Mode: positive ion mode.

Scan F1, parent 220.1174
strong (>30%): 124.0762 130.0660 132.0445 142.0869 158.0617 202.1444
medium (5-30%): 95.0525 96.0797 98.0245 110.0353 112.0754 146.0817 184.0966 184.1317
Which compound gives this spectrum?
Ion formula C9H18NO5+; adduct and structure open. Eluted at 0.5 min.
Ranked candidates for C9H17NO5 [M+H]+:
pantothenic acid, CC(C)(CO)C(O)C(=O)NCCC(=O)O: 0.38
CC(=O)NC1C(C)OC(CO)C(O)C1O: 0.04
N-[2,3,4-trihydroxy-5-(hydroxymethyl)cyclohexyl]acetamide, CC(=O)NC1CC(CO)C(O)C(O)C1O: 0.04
CC(=O)OC1C(CO)NC(C)C(O)C1O (in silico): 0.03
none of these: 0.51
Peak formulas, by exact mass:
96.0797: C6H10N+
110.0353: C6H6O2+•
112.0754: C6H10NO+
124.0762: C7H10NO+ (C2H8O4 lost)
132.0445: C8H6NO+ (CH12O4 lost)
142.0869: C7H12NO2+ (C2H6O3 lost)
146.0817: C6H12NO3+ (C3H6O2 lost)
184.0966: C9H14NO3+ (2 H2O lost)

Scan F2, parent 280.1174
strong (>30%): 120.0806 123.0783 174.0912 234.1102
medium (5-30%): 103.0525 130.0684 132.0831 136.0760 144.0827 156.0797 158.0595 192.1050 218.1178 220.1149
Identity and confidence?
Ion formula C14H18NO5+; adduct and structure open. Eluted at 0.5 min.
Peak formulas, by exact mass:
120.0806: C8H10N+
136.0760: C8H10NO+
156.0797: C11H10N+
158.0595: C10H8NO+
174.0912: C11H12NO+
218.1178: C13H16NO2+ (CH2O3 lost)

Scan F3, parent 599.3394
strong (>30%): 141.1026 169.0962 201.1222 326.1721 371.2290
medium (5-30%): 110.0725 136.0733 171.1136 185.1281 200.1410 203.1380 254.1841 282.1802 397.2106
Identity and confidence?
Ion C27H47N6O9+, likely [M+H]+ of C27H46N6O9; structure open. Likely class: Polypeptides. Eluted at 3.3 min.
Peak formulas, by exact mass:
141.1026: C7H13N2O+
169.0962: C8H13N2O2+
185.1281: C9H17N2O2+
201.1222: C9H17N2O3+
203.1380: C9H19N2O3+
254.1841: C11H22N6O+•
282.1802: C14H24N3O3+
371.2290: C17H31N4O5+

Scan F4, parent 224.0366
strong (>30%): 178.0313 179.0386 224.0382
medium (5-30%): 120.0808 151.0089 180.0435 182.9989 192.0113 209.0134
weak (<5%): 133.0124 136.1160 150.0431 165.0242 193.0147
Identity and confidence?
Ion C10H10NO3S+, likely [M+H]+ of C10H9NO3S; structure open. Eluted at 3.3 min.
Peak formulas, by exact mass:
120.0808: C8H10N+
178.0313: C9H8NOS+ (CH2O2 lost)
182.9989: C7H5NO3S+•
192.0113: C9H6NO2S+ (CH4O lost)
209.0134: C9H7NO3S+•
224.0382: C10H10NO3S+ precursor

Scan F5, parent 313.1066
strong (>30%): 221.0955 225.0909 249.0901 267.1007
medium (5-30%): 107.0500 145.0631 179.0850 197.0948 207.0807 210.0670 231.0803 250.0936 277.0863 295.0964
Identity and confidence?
Ion C18H17O5+, likely [M+H]+ of C18H16O5; structure open. Eluted at 3.7 min.
Peak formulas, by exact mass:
179.0850: C14H11+
197.0948: C14H13O+
207.0807: C15H11O+
210.0670: C14H10O2+•
221.0955: C16H13O+ (C2H4O4 lost)
225.0909: C15H13O2+ (C3H4O3 lost)
231.0803: C17H11O+ (CH6O4 lost)
249.0901: C17H13O2+ (CH2O2 + H2O lost)
267.1007: C17H15O3+ (CH2O2 lost)
277.0863: C18H13O3+ (2 H2O lost)
295.0964: C18H15O4+ (H2O lost)

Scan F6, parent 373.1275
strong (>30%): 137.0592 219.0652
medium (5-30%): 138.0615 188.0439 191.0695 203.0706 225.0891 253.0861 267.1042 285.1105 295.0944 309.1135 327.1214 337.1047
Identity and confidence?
Ion C20H21O7+, likely [M+H]+ of C20H20O7; structure open. Eluted at 3.8 min.
Peak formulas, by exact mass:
137.0592: C8H9O2+
191.0695: C11H11O3+
203.0706: C12H11O3+
219.0652: C12H11O4+
253.0861: C16H13O3+
285.1105: C17H17O4+ (C3H4O3 lost)
327.1214: C19H19O5+ (CH2O2 lost)

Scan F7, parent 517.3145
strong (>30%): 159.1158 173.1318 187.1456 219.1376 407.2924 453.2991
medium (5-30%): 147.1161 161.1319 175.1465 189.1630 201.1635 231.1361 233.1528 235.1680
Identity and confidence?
Level 3: related to the [M+H]+ ion of ilexgeninA, CC1CCC2(C(=O)O)CCC3(C)C(=CCC4C5(C)CCC(O)C(C)(C(=O)O)C5CCC43C)C2C1(C)O, with +O -H2 (+13.9793 Da). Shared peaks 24, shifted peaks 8. So [M+H]+ of C30H44O7. The scaffold is a hypothesis. Eluted at 5.1 min.
Peak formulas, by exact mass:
147.1161: C11H15+
159.1158: C12H15+
161.1319: C12H17+
173.1318: C13H17+
189.1630: C14H21+
201.1635: C15H21+
219.1376: C14H19O2+
233.1528: C15H21O2+
407.2924: C28H39O2+
453.2991: C29H41O4+ (CH2O2 + H2O lost)

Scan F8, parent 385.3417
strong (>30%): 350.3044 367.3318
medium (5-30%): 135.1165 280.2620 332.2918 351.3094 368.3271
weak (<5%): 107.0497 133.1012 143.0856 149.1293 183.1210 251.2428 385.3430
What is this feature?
Ion formula C22H45N2O3+; adduct and structure open. Eluted at 5.1 min.
Peak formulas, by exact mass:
107.0497: C7H7O+
133.1012: C10H13+
135.1165: C10H15+
280.2620: C18H34NO+
350.3044: C22H40NO2+ (H2O + NH3 lost)
367.3318: C22H43N2O2+ (H2O lost)

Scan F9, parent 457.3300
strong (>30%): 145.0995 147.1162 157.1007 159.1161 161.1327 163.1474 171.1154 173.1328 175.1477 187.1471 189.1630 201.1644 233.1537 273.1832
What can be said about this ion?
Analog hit: Platanic acid | CC(=O)C1CCC2(C(=O)O)CCC3(C)C(CCC4C5(C)CCC(O)C(C)(C)C5CCC43C)C12 | [M+H]+ | delta -2.0157 | -H2. (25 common, 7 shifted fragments) That gives C29H44O4 ([M+H]+). The scaffold is a hypothesis. Eluted at 5.4 min.
Peak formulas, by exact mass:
147.1162: C11H15+
157.1007: C12H13+
159.1161: C12H15+
161.1327: C12H17+
163.1474: C12H19+
173.1328: C13H17+
175.1477: C13H19+
187.1471: C14H19+
189.1630: C14H21+
233.1537: C15H21O2+

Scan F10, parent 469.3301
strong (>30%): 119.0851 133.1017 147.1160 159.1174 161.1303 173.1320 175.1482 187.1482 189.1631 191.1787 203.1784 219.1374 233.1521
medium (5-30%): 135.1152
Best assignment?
Level 3: related to the [M+H-H2O]+ ion of 3-Hydroxy-11-ursen-28,13-olide, CC1CCC23CCC4(C)C5(C)CCC6C(C)(C)C(O)CCC6(C)C5C=CC4(OC2=O)C3C1C, with +O2 (+31.9898 Da). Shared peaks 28, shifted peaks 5. Ion formula C30H45O4+. The formula is firmer than the structure. Eluted at 5.7 min.
Peak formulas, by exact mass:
119.0851: C9H11+
133.1017: C10H13+
147.1160: C11H15+
159.1174: C12H15+
173.1320: C13H17+
175.1482: C13H19+
187.1482: C14H19+
189.1631: C14H21+
191.1787: C14H23+
203.1784: C15H23+
219.1374: C14H19O2+
233.1521: C15H21O2+

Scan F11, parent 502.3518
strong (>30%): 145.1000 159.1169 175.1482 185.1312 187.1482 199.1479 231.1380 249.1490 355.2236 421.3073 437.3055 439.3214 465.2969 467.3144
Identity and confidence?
Ion C30H48NO5+, likely [M+NH4]+ of C30H44O5; structure open. Eluted at 5.9 min.
Peak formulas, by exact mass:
145.1000: C11H13+
159.1169: C12H15+
175.1482: C13H19+
185.1312: C14H17+
187.1482: C14H19+
199.1479: C15H19+
231.1380: C15H19O2+
249.1490: C15H21O3+
437.3055: C29H41O3+ (CH7NO2 lost)
439.3214: C29H43O3+ (CH5NO2 lost)
467.3144: C30H43O4+ (H2O + NH3 lost)

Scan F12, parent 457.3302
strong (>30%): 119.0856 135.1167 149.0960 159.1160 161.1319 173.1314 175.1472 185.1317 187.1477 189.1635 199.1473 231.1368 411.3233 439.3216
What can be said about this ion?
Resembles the [M+H]+ spectrum of Betulonic acid (C=C(C)C1CCC2(C(=O)O)CCC3(C)C(CCC4C5(C)CCC(=O)C(C)(C)C5CCC43C)C12, m/z 455.3520); the precursor differs by +O -CH2. 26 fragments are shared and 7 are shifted. Likely C29H44O4, observed as [M+H]+. The link is tentative. Eluted at 6.4 min.
Peak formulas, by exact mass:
119.0856: C9H11+
135.1167: C10H15+
149.0960: C10H13O+
159.1160: C12H15+
161.1319: C12H17+
173.1314: C13H17+
175.1472: C13H19+
185.1317: C14H17+
187.1477: C14H19+
189.1635: C14H21+
411.3233: C28H43O2+ (CH2O2 lost)
439.3216: C29H43O3+ (H2O lost)

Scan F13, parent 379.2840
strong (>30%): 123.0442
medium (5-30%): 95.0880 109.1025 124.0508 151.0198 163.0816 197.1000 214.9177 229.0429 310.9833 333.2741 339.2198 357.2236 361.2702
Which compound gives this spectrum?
Ion formula C23H39O4+; adduct and structure open. Eluted at 7.1 min.
Peak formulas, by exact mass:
123.0442: C7H7O2+
124.0508: C7H8O2+•

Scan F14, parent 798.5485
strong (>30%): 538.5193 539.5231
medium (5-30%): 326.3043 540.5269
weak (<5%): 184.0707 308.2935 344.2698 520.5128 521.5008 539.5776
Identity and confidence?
Ion C40H81NO12P+, likely [M+H]+ of C40H80NO12P; structure open. Likely class: Sphingolipids. Eluted at 7.4 min.
Peak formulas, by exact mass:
308.2935: C20H38NO+
326.3043: C20H40NO2+
538.5193: C34H68NO3+

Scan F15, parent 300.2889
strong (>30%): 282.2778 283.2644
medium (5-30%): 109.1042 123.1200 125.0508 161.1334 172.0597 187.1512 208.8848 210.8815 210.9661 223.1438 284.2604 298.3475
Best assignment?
Ion formula C18H38NO2+; adduct and structure open. Eluted at 7.4 min.
Ranked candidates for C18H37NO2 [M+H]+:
Palmitoylethanolamide, CCCCCCCCCCCCCCCC(=O)NCCO: 0.14
none of these: 0.86
Peak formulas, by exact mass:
282.2778: C18H36NO+ (H2O lost)

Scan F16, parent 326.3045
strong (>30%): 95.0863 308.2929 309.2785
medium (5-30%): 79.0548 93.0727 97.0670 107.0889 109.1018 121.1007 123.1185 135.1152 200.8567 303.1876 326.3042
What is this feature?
Ion formula C20H40NO2+; adduct and structure open. Eluted at 7.6 min.
Peak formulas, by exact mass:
79.0548: C6H7+
95.0863: C7H11+
109.1018: C8H13+
121.1007: C9H13+
308.2929: C20H38NO+ (H2O lost)
309.2785: C20H37O2+ (NH3 lost)
326.3042: C20H40NO2+ precursor

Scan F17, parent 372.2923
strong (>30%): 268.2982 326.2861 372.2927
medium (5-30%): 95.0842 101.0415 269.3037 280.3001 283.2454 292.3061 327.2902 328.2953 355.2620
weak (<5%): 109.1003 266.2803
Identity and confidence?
Ion C21H42NO2S+, likely [M+H]+ of C21H41NO2S; structure open. Likely class: Carboxylic acids and derivatives. Eluted at 8.1 min.
Ranked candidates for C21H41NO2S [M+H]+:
CCCCCCCCCCCCCCCCCC1NC(C(=O)O)CS1 (in silico): 0.22
none of these: 0.78
Peak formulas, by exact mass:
101.0415: C5H9S+
109.1003: C8H13+
268.2982: C18H38N+
280.3001: C19H38N+ (C2H4O2S lost)
283.2454: C18H35S+ (C3H7NO2 lost)
326.2861: C20H40NS+ (CH2O2 lost)
372.2927: C21H42NO2S+ precursor

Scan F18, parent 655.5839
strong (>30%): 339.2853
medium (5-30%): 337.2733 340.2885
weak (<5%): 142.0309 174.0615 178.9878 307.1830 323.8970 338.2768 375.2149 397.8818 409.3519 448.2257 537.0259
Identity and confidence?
Ion formula C38H80NaO6+; adduct and structure open. Eluted at 8.2 min.
Peak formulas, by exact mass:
339.2853: C19H40NaO3+

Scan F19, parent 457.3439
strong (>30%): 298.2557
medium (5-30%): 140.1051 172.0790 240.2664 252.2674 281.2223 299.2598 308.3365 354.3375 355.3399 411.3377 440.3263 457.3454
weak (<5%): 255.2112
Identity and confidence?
Ion C25H49N2O3S+, likely [M+H]+ of C25H48N2O3S; structure open. Likely class: Carboxylic acids and derivatives. Eluted at 8.6 min.
Peak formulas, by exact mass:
172.0790: C8H14NOS+
252.2674: C17H34N+
281.2223: C16H29N2O2+
298.2557: C18H36NS+
354.3375: C22H44NO2+
355.3399: C23H47S+
411.3377: C24H47N2OS+ (CH2O2 lost)
457.3454: C25H49N2O3S+ precursor

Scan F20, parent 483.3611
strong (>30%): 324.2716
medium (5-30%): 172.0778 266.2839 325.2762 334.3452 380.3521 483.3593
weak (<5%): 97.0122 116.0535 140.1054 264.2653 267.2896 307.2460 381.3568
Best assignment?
Ion C27H51N2O3S+, likely [M+H]+ of C27H50N2O3S; structure open. Likely class: Carboxylic acids and derivatives. Eluted at 8.7 min.
Peak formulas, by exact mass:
172.0778: C8H14NOS+
266.2839: C18H36N+
324.2716: C20H38NS+
334.3452: C23H44N+
380.3521: C24H46NO2+
483.3593: C27H51N2O3S+ precursor

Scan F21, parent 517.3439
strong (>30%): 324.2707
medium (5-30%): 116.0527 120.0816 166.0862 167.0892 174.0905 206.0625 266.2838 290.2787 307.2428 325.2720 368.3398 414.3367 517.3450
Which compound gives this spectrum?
Ion C30H49N2O3S+, likely [M+H]+ of C30H48N2O3S; structure open. Likely class: Carboxylic acids and derivatives. Eluted at 8.8 min.
Ranked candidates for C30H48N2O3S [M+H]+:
CCCCCC=CCC=CCCCCCCCCNC(CS)C(=O)NC(Cc1ccccc1)C(=O)O (in silico): 0.16
O=C(O)C(Cc1ccccc1)NC(=O)C1CSC2(CCCCCCCCCCCCCCCCC2)N1 (in silico): 0.05
none of these: 0.79
Peak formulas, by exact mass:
116.0527: C5H10NS+
166.0862: C9H12NO2+
167.0892: C10H15S+
174.0905: C11H12NO+
206.0625: C11H12NOS+
266.2838: C18H36N+
307.2428: C23H31+
324.2707: C20H38NS+
414.3367: C27H44NO2+
517.3450: C30H49N2O3S+ precursor

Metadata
Sample origin: Mus musculus
Instrument: impact
Method: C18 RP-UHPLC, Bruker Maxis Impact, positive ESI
Health: healthy
Extract: methanol-water (1:1)
Material: caecum tissue
Title: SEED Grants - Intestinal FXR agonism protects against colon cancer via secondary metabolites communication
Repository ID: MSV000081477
